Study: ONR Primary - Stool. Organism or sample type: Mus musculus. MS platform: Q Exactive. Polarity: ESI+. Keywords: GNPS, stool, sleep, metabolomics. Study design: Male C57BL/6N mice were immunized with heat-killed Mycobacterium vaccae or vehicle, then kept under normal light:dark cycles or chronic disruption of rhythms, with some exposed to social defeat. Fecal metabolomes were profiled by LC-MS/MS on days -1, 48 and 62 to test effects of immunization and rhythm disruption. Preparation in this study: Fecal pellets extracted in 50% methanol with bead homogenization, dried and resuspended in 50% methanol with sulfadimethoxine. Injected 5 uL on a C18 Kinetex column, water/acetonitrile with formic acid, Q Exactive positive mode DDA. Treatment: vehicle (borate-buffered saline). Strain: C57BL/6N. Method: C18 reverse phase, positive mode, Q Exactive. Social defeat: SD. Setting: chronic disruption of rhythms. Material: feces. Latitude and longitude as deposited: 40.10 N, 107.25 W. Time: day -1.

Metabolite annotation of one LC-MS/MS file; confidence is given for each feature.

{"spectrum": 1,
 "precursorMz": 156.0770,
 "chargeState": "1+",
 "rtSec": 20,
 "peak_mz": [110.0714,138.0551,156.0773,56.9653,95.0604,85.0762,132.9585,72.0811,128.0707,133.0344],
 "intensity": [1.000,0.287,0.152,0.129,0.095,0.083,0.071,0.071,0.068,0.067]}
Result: [M+H]+ of C6H9N3O2: histidine, NC(Cc1c[nH]cn1)C(=O)O. Likely class: Carboxylic acids and derivatives.
Structure candidates for C6H9N3O2 [M+H]+, most likely first: histidine, NC(Cc1c[nH]cn1)C(=O)O (91%) | not listed (9%)

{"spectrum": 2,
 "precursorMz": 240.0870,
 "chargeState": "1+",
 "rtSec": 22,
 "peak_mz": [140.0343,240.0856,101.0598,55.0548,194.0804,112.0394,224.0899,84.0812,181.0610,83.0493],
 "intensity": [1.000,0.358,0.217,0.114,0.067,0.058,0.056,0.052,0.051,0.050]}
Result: Ion C11H14NO5+, likely [M+H]+ of C11H13NO5; structure open. Likely class: Pyridines and derivatives.

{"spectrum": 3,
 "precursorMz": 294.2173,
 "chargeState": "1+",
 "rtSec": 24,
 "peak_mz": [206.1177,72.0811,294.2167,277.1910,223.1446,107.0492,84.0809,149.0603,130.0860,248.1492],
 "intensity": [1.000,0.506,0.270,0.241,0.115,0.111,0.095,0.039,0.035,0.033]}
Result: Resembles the [M+H]+ spectrum of a known compound (NCCCCNCCCNC(=O)C=Cc1ccccc1, m/z 276.2070); the precursor differs by +H2O. Ion formula C16H28N3O2+. Probably water added: a hydrated form, or a less dehydrated ion of the same compound; the site is not known. Treat the relationship as a lead only.

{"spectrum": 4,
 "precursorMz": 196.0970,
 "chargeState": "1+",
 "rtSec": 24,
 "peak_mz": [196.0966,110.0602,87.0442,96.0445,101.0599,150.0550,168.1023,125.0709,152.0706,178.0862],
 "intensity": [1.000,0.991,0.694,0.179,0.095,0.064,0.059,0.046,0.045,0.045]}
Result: The ion is C10H14NO3+.

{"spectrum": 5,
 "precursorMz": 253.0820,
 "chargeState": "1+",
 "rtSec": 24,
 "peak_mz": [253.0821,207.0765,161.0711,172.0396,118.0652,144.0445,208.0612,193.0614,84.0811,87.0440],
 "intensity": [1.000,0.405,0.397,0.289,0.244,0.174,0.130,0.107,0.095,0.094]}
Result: Ion C11H13N2O5+, likely [M+H]+ of C11H12N2O5; structure open.
Structure candidates for C11H12N2O5 [M+H]+, most likely first: 2-[(2-aminobenzoyl)amino]butanedioic acid, Nc1ccccc1C(=O)NC(CC(=O)O)C(=O)O (10%) | not listed (90%)

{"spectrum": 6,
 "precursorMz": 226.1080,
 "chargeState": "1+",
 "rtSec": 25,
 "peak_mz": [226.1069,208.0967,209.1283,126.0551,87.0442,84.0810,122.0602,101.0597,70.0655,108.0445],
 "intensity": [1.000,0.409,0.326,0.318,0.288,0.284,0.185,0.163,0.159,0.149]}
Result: The ion is C11H16NO4+.

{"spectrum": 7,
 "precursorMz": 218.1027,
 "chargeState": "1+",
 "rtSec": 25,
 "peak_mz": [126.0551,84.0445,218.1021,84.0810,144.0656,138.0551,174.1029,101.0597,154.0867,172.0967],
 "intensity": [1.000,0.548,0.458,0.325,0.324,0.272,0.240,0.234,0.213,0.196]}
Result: Ion C9H16NO5+, likely [M+H]+ of C9H15NO5; structure open.
Structure candidates for C9H15NO5 [M+H]+, most likely first: 2-(propanoylamino)hexanedioic acid, CCC(=O)NC(CCCC(=O)O)C(=O)O (in silico) (15%) | 2-(butanoylamino)pentanedioic acid, CCCC(=O)NC(CCC(=O)O)C(=O)O (12%) | not listed (73%)

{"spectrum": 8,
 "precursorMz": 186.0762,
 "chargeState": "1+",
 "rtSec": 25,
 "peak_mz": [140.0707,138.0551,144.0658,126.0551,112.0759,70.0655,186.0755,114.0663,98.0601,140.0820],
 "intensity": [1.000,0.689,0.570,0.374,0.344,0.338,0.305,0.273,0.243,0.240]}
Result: The ion is C8H12NO4+.
Structure candidates, most likely first: N-acetylglucosamine, CC(=O)NC1C(O)OC(CO)C(O)C1O as [M+H-2H2O]+ (28%) | CC(=O)NC1=CC(O)C(CO)OC1O as [M+H-H2O]+ (7%) | CC(=O)NC1C2OCC(O2)C(O)C1O as [M+H-H2O]+ (6%) | N-Acetyl-D-Mannosamine, CC(=O)NC(C=O)C(O)C(O)C(O)CO as [M+H-2H2O]+ (5%) | CC(=O)NC1C(O)OC2COC1C2O as [M+H-H2O]+ (3%) | not listed (51%)

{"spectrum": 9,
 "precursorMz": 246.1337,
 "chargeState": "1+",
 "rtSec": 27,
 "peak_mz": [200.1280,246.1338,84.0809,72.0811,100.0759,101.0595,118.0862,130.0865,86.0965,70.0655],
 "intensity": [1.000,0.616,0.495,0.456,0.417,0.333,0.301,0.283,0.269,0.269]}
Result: Ion C11H20NO5+, likely [M+H]+ of C11H19NO5; structure open. Likely class: Carboxylic acids and derivatives.

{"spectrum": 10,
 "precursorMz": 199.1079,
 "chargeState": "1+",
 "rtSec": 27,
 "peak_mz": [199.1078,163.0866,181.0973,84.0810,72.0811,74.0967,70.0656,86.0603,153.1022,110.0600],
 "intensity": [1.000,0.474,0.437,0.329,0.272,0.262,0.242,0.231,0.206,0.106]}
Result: The ion is C9H15N2O3+.

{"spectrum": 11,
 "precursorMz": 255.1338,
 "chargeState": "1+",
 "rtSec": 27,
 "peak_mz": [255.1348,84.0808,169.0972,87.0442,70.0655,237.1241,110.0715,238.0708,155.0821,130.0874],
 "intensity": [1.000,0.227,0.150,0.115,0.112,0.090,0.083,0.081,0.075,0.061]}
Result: Best ion formula, uncertain: C12H19N2O4+. Likely class: Carboxylic acids and derivatives.

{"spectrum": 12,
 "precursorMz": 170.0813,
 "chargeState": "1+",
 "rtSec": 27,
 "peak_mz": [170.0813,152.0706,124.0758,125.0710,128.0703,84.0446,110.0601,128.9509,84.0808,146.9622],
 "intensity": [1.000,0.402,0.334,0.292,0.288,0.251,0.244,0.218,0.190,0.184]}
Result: The ion is C8H12NO3+.

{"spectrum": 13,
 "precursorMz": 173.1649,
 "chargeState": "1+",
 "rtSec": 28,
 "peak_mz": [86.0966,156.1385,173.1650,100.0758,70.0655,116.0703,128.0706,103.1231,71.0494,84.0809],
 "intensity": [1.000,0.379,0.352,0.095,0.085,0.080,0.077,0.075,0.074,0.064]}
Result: Ion C9H21N2O+, likely [M+H]+ of C9H20N2O; structure open. Likely class: Carboximidic acids and derivatives.
Structure candidates for C9H20N2O [M+H]+, most likely first: N-(5-aminopentyl)butanamide, CCCC(=O)NCCCCCN (in silico) (11%) | N-(5-aminopentyl)-2-methylpropanamide, CC(C)C(=O)NCCCCCN (5%) | not listed (84%)

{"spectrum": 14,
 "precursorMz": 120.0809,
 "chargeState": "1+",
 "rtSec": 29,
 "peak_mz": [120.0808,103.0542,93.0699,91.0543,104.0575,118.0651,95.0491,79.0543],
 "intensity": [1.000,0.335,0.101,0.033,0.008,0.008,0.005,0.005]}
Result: The ion is C8H10N+.

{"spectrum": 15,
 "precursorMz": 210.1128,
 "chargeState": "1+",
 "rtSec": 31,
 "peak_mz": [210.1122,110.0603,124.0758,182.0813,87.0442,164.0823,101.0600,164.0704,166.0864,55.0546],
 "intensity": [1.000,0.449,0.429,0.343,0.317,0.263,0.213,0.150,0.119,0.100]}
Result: The ion is C11H16NO3+.

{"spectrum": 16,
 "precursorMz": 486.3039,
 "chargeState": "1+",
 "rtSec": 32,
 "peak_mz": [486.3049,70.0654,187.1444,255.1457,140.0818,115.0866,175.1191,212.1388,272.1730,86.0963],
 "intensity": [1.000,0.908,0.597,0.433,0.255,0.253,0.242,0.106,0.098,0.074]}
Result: Ion C21H40N7O6+, likely [M+H]+ of C21H39N7O6; structure open. Likely class: Polypeptides.

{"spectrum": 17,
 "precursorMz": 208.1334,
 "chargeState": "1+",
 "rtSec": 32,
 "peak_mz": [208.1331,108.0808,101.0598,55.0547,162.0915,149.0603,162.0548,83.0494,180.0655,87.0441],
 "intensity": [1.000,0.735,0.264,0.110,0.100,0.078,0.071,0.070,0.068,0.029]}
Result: The ion is C12H18NO2+.

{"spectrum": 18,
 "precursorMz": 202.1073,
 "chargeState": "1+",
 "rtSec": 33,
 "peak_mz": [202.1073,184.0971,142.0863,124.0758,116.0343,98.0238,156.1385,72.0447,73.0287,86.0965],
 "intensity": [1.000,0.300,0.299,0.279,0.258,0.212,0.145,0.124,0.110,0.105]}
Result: Neutral formula C9H17NO5 ([M+H-H2O]+); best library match pantothenic acid, SMILES CC(C)(CO)C(O)C(=O)NCCC(=O)O. Stereochemistry is not determined. (Organooxygen compounds)

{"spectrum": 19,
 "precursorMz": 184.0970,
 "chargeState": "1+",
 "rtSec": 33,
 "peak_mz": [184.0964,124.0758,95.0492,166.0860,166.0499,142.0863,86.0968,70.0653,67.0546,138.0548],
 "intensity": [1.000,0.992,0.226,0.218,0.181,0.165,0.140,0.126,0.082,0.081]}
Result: The ion is C9H14NO3+.

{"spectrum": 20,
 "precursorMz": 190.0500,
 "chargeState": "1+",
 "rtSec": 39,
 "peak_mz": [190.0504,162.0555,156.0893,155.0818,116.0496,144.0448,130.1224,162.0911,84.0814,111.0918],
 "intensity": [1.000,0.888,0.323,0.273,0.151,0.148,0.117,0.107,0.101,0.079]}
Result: Ion C10H8NO3+, likely [M+H]+ of C10H7NO3; structure open.
Structure candidates for C10H7NO3 [M+H]+, most likely first: 8-hydroxy-2-quinolinecarboxylic acid, O=C(O)c1ccc2cccc(O)c2n1 (22%) | Kynurenic acid, O=C(O)c1cc(=O)c2ccccc2[nH]1 (21%) | 4-hydroxyisoquinoline-1-carboxylic acid, O=C(O)c1ncc(O)c2ccccc12 (5%) | not listed (52%)
